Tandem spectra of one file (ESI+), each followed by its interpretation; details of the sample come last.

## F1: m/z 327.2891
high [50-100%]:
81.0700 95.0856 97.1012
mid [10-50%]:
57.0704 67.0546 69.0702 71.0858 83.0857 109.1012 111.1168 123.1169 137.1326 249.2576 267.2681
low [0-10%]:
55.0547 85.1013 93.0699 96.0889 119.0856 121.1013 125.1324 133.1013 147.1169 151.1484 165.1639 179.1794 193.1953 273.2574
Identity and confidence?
Main product ions: 109.1012 C8H13+, 97.1012 C7H13+, 95.0856 C7H11+, 81.0700 C6H9+. Composition C20H39O3+; not identified further. Estimated probability 0.99. RT 4.7 min.

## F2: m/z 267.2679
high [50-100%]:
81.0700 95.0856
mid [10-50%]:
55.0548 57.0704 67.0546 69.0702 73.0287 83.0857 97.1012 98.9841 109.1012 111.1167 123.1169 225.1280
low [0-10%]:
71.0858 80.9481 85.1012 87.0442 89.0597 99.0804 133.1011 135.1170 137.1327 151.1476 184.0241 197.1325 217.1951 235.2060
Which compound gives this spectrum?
Main product ions: 109.1012 C8H13+, 97.1012 C7H13+, 95.0856 C7H11+, 83.0857 C6H11+, 81.0700 C6H9+, 67.0546 C5H7+. Composition C18H35O+; not identified further. Class: Fatty Acyls. Estimated probability 1.00. May be an in-source fragment of F1. RT 4.8 min.

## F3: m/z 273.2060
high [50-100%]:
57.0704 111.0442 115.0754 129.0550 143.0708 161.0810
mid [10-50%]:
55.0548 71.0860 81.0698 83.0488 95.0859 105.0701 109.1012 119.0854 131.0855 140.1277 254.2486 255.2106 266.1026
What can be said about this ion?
Likely formula C15H28O4 ([M+H]+, ion C15H29O4+). Estimated probability 0.96. RT 4.8 min.

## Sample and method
Source given for the study: environmental samples
Acquired on: Q Exactive
Preparation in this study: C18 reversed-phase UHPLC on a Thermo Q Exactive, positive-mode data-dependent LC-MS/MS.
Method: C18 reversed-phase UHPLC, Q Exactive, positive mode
Title: EMP 500 Metabolomics
